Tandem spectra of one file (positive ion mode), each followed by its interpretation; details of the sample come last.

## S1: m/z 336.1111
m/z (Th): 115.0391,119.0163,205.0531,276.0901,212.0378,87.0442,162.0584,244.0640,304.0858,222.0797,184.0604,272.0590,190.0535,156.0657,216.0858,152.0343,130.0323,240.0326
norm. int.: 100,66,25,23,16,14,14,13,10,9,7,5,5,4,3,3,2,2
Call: Ion C13H22NO7S+, likely [M+H]+ of C13H21NO7S; structure open. Likely class: Carboxylic acids and derivatives. RT 324 s.
Peaks: 304.0858 C12H18NO6S+ (CH4O lost); 276.0901 C11H18NO5S+ (C2H4O2 lost); 272.0590 C11H14NO5S+ (C2H8O2 lost); 244.0640 C10H14NO4S+ (C3H8O3 lost); 222.0797 C8H16NO4S+; 205.0531 C8H13O4S+; 190.0535 C7H12NO3S+; 184.0604 C8H10NO4+; 162.0584 C6H12NO2S+; 119.0163 C4H7O2S+; 115.0391 C5H7O3+; 87.0442 C4H7O2+
Possible structures for C13H21NO7S [M+H]+ (probability): COC(=O)CCSCC(NC(=O)CCC(=O)OC)C(=O)OC (in silico) 0.17; something else 0.83

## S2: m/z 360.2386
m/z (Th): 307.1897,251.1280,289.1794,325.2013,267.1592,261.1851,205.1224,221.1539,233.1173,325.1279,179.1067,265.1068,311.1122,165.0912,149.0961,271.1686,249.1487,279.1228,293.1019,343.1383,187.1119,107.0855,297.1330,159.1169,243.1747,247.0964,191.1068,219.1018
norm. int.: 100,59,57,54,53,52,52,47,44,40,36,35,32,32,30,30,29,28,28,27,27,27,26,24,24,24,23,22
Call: Ion C18H34NO6+, likely [M+NH4]+ of C18H30O6; structure open. RT 328 s.
Peaks: 325.2013 C18H29O5+ (H2O + NH3 lost); 307.1897 C18H27O4+ (2 H2O + NH3 lost); 289.1794 C18H25O3+ (H9NO3 lost); 271.1686 C18H23O2+ (H11NO4 lost); 267.1592 C15H23O4+ (C3H11NO2 lost); 261.1851 C17H25O2+ (CH9NO4 lost); 249.1487 C15H21O3+; 243.1747 C17H23O+; 191.1068 C12H15O2+; 187.1119 C13H15O+; 179.1067 C11H15O2+; 165.0912 C10H13O2+; 159.1169 C12H15+; 149.0961 C10H13O+; 107.0855 C8H11+

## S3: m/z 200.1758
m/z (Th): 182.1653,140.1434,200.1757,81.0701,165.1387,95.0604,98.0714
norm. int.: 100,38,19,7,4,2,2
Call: Ion C10H22N3O+, likely [M+H]+ of C10H21N3O; structure open. RT 331 s.
Peaks: 200.1757 C10H22N3O+ (precursor); 182.1653 C10H20N3+ (H2O lost); 165.1387 C10H17N2+ (H2O + NH3 lost); 140.1434 C9H18N+ (CH4N2O lost); 81.0701 C6H9+

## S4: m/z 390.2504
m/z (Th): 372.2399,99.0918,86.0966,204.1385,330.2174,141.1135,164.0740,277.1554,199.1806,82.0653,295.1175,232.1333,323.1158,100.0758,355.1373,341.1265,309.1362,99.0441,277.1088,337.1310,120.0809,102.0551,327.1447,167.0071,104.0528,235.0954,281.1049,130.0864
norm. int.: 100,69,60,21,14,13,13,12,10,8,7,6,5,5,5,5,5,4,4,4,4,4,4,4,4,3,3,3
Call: Ion C20H32N5O3+, likely [M+H]+ of C20H31N5O3; structure open. Likely class: Carboxylic acids and derivatives. RT 336 s.
Peaks: 372.2399 C20H30N5O2+ (H2O lost); 330.2174 C19H28N3O2+ (CH4N2O lost); 277.1554 C15H21N2O3+; 232.1333 C14H18NO2+; 204.1385 C13H18NO+; 199.1806 C11H23N2O+; 141.1135 C6H13N4+; 120.0809 C8H10N+; 102.0551 C4H8NO2+; 100.0758 C5H10NO+; 99.0918 C5H11N2+; 99.0441 C5H7O2+; 86.0966 C5H12N+; 82.0653 C5H8N+
Possible structures for C20H31N5O3 [M+H]+ (probability): Bacithrocin A 1, CC(C)CC(=O)NC(Cc1ccccc1)C(=O)NC(C=O)CCCNC(=N)N 0.20; CC(C)CC(NC(=O)Cc1ccccc1)C(=O)NC(C=O)CCCN=C(N)N 0.13; something else 0.67

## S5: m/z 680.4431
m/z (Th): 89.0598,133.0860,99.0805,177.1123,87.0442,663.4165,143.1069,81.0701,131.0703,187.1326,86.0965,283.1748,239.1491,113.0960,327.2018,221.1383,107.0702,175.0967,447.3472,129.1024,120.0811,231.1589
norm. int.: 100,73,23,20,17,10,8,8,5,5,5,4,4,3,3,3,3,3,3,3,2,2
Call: Ion C30H66NO15+, likely [M+NH4]+ of C30H62O15; structure open. Likely class: Organooxygen compounds. RT 337 s.
Peaks: 663.4165 C30H63O15+ (NH3 lost); 283.1748 C12H27O7+; 187.1326 C10H19O3+; 177.1123 C8H17O4+; 143.1069 C8H15O2+; 133.0860 C6H13O3+; 131.0703 C6H11O3+; 99.0805 C6H11O+; 89.0598 C4H9O2+; 87.0442 C4H7O2+; 81.0701 C6H9+
Possible structures for C30H62O15 [M+NH4]+ (probability): CCC(COCCOCCOCCOCCO)(COCCOCCOCCOCCO)COCCOCCOCCOCCO (in silico) 0.10; OCCOCCOCCOCCOCCOCCOCCCCOCCOCCOCCOCCOCCOCCOCCO 0.04; something else 0.86

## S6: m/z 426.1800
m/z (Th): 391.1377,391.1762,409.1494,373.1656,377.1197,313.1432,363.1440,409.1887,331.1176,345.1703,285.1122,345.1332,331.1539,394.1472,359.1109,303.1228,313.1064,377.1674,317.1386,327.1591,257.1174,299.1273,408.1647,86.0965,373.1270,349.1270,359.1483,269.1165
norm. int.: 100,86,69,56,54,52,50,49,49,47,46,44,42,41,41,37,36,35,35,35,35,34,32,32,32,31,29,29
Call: Unknown. RT 345 s.

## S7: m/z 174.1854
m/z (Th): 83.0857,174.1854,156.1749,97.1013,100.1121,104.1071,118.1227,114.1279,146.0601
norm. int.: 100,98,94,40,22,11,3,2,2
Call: Ion C10H24NO+, likely [M+H]+ of C10H23NO; structure open. RT 346 s.
Peaks: 174.1854 C10H24NO+ (precursor); 156.1749 C10H22N+ (H2O lost); 104.1071 C5H14NO+ (C5H10 lost); 100.1121 C6H14N+ (C4H10O lost); 97.1013 C7H13+ (C3H11NO lost); 83.0857 C6H11+ (C4H13NO lost)

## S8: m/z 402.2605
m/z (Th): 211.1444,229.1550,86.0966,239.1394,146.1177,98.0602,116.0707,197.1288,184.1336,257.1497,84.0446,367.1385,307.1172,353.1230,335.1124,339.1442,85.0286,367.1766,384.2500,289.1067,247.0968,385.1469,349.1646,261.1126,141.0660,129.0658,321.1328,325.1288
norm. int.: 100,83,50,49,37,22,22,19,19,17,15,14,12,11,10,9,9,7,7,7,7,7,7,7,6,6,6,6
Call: Ion C19H36N3O6+, likely [M+H]+ of C19H35N3O6; structure open. Likely class: Polypeptides. RT 353 s.
Peaks: 384.2500 C19H34N3O5+ (H2O lost); 257.1497 C12H21N2O4+; 239.1394 C12H19N2O3+; 229.1550 C11H21N2O3+; 211.1444 C11H19N2O2+; 197.1288 C10H17N2O2+; 184.1336 C10H18NO2+; 146.1177 C7H16NO2+; 141.0660 C6H9N2O2+; 129.0658 C5H9N2O2+; 116.0707 C5H10NO2+; 98.0602 C5H8NO+; 86.0966 C5H12N+; 85.0286 C4H5O2+; 84.0446 C4H6NO+

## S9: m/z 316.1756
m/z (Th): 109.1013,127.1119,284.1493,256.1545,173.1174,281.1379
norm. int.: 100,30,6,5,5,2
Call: The ion is C15H26NO6+. RT 361 s.
Peaks: 284.1493 C14H22NO5+ (CH4O lost); 256.1545 C13H22NO4+ (C2H4O2 lost); 173.1174 C9H17O3+; 127.1119 C8H15O+; 109.1013 C8H13+

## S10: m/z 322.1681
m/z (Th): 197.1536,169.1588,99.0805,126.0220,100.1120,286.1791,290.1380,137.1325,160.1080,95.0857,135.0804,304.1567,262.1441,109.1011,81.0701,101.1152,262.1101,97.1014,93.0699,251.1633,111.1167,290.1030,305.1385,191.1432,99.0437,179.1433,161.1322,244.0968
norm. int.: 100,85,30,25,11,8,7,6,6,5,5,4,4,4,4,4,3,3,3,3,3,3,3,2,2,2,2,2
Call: Ion C14H28NO5S+, likely [M+H]+ of C14H27NO5S; structure open. Likely class: Fatty Acyls. RT 364 s.
Peaks: 304.1567 C14H26NO4S+ (H2O lost); 197.1536 C12H21O2+; 169.1588 C11H21O+; 137.1325 C10H17+; 135.0804 C9H11O+; 126.0220 C2H8NO3S+; 100.1120 C6H14N+; 99.0805 C6H11O+; 95.0857 C7H11+
Possible structures for C14H27NO5S [M+H]+ (probability): CCCCCC(=O)CCCCCC(=O)NCCS(=O)(=O)O (in silico) 0.06; CCCCCCCC(=O)CCCC(=O)NCCS(=O)(=O)O (in silico) 0.06; CCCCCCCCC(=O)CCC(=O)NCCS(=O)(=O)O (in silico) 0.04; something else 0.84

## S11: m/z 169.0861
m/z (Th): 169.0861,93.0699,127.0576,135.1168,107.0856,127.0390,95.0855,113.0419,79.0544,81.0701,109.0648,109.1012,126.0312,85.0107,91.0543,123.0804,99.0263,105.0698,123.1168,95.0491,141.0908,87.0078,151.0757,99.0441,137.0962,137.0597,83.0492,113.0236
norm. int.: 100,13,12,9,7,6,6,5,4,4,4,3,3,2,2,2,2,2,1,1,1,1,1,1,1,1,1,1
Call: The ion is C9H13O3+. Possibly formed in the source. RT 366 s.
Peaks: 169.0861 C9H13O3+ (precursor); 151.0757 C9H11O2+ (H2O lost); 141.0908 C8H13O2+ (CO lost); 137.0597 C8H9O2+ (CH4O lost); 127.0390 C6H7O3+ (C3H6 lost); 126.0312 C6H6O3+•; 123.0804 C8H11O+ (CH2O2 lost); 113.0236 C5H5O3+ (C4H8 lost); 109.0648 C7H9O+ (C2H4O2 lost); 107.0856 C8H11+ (CH2O3 lost); 105.0698 C8H9+ (CH2O2 + H2O lost); 99.0441 C5H7O2+ (C4H6O lost); 95.0855 C7H11+ (C2H2O3 lost); 95.0491 C6H7O+ (C3H6O2 lost); 93.0699 C7H9+ (C2H4O3 lost); 91.0543 C7H7+ (C2H6O3 lost); 87.0078 C3H3O3+ (C6H10 lost); 83.0492 C5H7O+ (C4H6O2 lost); 81.0701 C6H9+ (C3H4O3 lost); 79.0544 C6H7+ (C3H6O3 lost)

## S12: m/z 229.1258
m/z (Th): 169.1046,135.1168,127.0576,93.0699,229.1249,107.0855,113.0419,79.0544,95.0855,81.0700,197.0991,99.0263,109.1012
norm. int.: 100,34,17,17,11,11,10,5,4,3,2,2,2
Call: The ion is C12H21O2S+. RT 366 s.
Peaks: 229.1249 C12H21O2S+ (precursor); 169.1046 C10H17S+ (C2H4O2 lost); 135.1168 C10H15+ (C2H6O2S lost); 127.0576 C7H11S+; 113.0419 C6H9S+; 107.0855 C8H11+; 95.0855 C7H11+; 93.0699 C7H9+; 79.0544 C6H7+

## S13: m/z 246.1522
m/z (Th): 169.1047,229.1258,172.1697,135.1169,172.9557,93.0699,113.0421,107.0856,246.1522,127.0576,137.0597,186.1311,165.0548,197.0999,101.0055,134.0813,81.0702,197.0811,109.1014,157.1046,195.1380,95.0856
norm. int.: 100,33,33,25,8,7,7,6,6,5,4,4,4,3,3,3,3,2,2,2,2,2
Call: The ion is C12H24NO2S+. RT 373 s.
Peaks: 246.1522 C12H24NO2S+ (precursor); 229.1258 C12H21O2S+ (NH3 lost); 172.1697 C10H22NO+ (C2H2OS lost); 169.1047 C10H17S+ (C2H7NO2 lost); 135.1169 C10H15+; 127.0576 C7H11S+; 113.0421 C6H9S+; 107.0856 C8H11+; 93.0699 C7H9+

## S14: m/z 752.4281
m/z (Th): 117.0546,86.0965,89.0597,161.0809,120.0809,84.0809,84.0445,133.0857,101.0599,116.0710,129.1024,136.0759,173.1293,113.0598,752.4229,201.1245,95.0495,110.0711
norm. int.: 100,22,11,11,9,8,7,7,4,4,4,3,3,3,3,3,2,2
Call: The ion is C32H66NO18+. Likely class: Carboxylic acids and derivatives. RT 374 s.
Peaks: 752.4229 C32H66NO18+ (precursor); 161.0809 C7H13O4+; 133.0857 C6H13O3+; 117.0546 C5H9O3+; 89.0597 C4H9O2+

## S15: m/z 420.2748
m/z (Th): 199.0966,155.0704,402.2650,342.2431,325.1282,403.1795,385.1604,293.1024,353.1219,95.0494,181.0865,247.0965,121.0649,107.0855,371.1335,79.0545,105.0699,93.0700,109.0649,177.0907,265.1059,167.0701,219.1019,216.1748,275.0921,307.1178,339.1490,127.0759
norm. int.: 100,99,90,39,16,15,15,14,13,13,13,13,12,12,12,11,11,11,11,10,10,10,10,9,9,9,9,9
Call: Ion C24H38NO5+, likely [M+H]+ of C24H37NO5; structure open. RT 378 s.
Peaks: 402.2650 C24H36NO4+ (H2O lost); 342.2431 C22H32NO2+ (C2H6O3 lost); 247.0965 C14H15O4+; 219.1019 C13H15O3+; 216.1748 C15H22N+; 199.0966 C10H15O4+; 181.0865 C10H13O3+; 177.0907 C11H13O2+; 167.0701 C9H11O3+; 155.0704 C8H11O3+; 127.0759 C7H11O2+; 121.0649 C8H9O+; 109.0649 C7H9O+; 107.0855 C8H11+; 105.0699 C8H9+; 95.0494 C6H7O+; 93.0700 C7H9+; 79.0545 C6H7+

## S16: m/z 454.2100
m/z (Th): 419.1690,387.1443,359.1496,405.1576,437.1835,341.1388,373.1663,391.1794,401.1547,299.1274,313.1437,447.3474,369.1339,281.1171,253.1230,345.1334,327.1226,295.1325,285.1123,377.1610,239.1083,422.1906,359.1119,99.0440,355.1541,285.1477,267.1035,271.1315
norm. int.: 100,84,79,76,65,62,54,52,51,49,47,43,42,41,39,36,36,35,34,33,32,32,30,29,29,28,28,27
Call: Ion C22H32NO9+, likely [M+NH4]+ of C22H28O9; structure open. RT 381 s.
Peaks: 419.1690 C22H27O8+ (H2O + NH3 lost); 387.1443 C21H23O7+ (CH9NO2 lost); 377.1610 C20H25O7+ (C2H7NO2 lost); 373.1663 C21H25O6+ (CH7NO3 lost); 369.1339 C21H21O6+ (CH11NO3 lost); 359.1496 C20H23O6+ (C2H9NO3 lost); 359.1119 C19H19O7+ (C3H13NO2 lost); 355.1541 C21H23O5+ (CH9NO4 lost); 345.1334 C19H21O6+; 341.1388 C20H21O5+; 327.1226 C19H19O5+; 313.1437 C19H21O4+; 295.1325 C19H19O3+; 285.1477 C18H21O3+; 99.0440 C5H7O2+

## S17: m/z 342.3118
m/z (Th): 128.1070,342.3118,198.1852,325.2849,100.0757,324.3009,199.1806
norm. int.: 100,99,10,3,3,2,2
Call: Best ion formula, uncertain: C19H40N3O2+. RT 382 s.
Peaks: 342.3118 C19H40N3O2+ (precursor); 198.1852 C12H24NO+; 128.1070 C7H14NO+

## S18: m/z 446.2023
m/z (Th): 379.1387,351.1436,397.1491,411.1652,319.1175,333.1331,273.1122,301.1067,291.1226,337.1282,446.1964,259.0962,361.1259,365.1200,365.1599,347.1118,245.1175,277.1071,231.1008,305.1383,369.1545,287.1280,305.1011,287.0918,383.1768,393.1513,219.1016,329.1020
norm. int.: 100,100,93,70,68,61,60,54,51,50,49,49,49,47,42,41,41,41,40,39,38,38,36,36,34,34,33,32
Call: The ion is C20H32NO10+. RT 387 s.
Peaks: 411.1652 C20H27O9+ (H2O + NH3 lost); 397.1491 C19H25O9+ (CH7NO lost); 379.1387 C19H23O8+ (CH9NO2 lost); 369.1545 C18H25O8+ (C2H7NO2 lost); 365.1599 C19H25O7+ (CH7NO3 lost); 351.1436 C18H23O7+ (C2H9NO3 lost); 347.1118 C18H19O7+ (C2H13NO3 lost); 337.1282 C17H21O7+; 333.1331 C18H21O6+; 329.1020 C18H17O6+; 319.1175 C17H19O6+; 305.1383 C17H21O5+; 301.1067 C17H17O5+; 287.1280 C17H19O4+; 245.1175 C15H17O3+; 231.1008 C14H15O3+; 219.1016 C13H15O3+

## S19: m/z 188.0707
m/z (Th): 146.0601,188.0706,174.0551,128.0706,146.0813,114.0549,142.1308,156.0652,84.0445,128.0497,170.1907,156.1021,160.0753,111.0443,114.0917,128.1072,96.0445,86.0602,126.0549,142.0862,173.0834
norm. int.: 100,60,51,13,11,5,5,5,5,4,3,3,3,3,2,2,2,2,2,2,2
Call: The ion is C11H10NO2+. RT 392 s.
Peaks: 188.0706 C11H10NO2+ (precursor); 174.0551 C10H8NO2+ (CH2 lost); 146.0601 C9H8NO+ (C2H2O lost); 84.0445 C4H6NO+

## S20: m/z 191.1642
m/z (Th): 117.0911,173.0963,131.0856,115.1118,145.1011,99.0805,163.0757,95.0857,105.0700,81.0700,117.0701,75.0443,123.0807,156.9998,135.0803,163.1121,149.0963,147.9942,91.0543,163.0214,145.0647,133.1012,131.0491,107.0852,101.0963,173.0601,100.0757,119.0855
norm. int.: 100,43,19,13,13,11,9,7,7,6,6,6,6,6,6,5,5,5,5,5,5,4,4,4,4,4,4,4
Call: Ion C10H23O3+, likely [M+H]+ of C10H22O3; structure open. RT 404 s.
Peaks: 117.0911 C6H13O2+ (C4H10O lost); 115.1118 C7H15O+ (C3H8O2 lost); 107.0852 C8H11+ (C2H12O3 lost); 101.0963 C6H13O+ (C4H10O2 lost); 99.0805 C6H11O+ (C4H12O2 lost); 95.0857 C7H11+ (C3H12O3 lost); 81.0700 C6H9+; 75.0443 C3H7O2+

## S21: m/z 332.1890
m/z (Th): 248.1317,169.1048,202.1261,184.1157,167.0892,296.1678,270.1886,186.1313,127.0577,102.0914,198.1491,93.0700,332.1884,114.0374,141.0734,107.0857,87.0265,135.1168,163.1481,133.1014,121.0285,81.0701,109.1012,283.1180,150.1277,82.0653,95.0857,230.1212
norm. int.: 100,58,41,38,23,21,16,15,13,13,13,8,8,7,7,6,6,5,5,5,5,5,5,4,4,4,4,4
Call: Ion C16H30NO4S+, likely [M+H]+ of C16H29NO4S; structure open. RT 410 s.
Peaks: 332.1884 C16H30NO4S+ (precursor); 296.1678 C16H26NO2S+ (2 H2O lost); 270.1886 C15H28NOS+ (CH2O3 lost); 248.1317 C11H22NO3S+ (C5H8O lost); 202.1261 C10H20NOS+; 198.1491 C11H20NO2+; 186.1313 C10H20NS+; 184.1157 C10H18NS+; 169.1048 C10H17S+; 167.0892 C10H15S+; 163.1481 C12H19+; 150.1277 C10H16N+; 141.0734 C8H13S+; 135.1168 C10H15+; 133.1014 C10H13+; 127.0577 C7H11S+; 121.0285 C7H5O2+; 114.0374 C5H8NS+; 109.1012 C8H13+; 107.0857 C8H11+; 102.0914 C5H12NO+; 93.0700 C7H9+; 87.0265 C4H7S+; 82.0653 C5H8N+; 81.0701 C6H9+

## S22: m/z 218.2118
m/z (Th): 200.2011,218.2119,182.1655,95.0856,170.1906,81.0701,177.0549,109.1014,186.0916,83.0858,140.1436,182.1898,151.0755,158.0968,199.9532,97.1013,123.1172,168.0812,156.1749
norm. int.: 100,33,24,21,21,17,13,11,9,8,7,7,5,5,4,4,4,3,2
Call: The ion is C12H28NO2+. RT 411 s.
Peaks: 218.2119 C12H28NO2+ (precursor); 200.2011 C12H26NO+ (H2O lost); 182.1898 C12H24N+ (2 H2O lost); 170.1906 C11H24N+ (CH4O2 lost); 140.1436 C9H18N+ (C3H10O2 lost); 123.1172 C9H15+ (C3H13NO2 lost); 109.1014 C8H13+; 97.1013 C7H13+; 95.0856 C7H11+; 83.0858 C6H11+; 81.0701 C6H9+

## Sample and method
Source given for the study: environmental samples
Acquired on: Q Exactive
Study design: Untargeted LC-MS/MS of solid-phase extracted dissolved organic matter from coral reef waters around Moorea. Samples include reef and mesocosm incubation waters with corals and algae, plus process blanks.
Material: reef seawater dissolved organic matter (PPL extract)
Setting: coral reef, Moorea
Extract: solid-phase extraction (PPL)
Data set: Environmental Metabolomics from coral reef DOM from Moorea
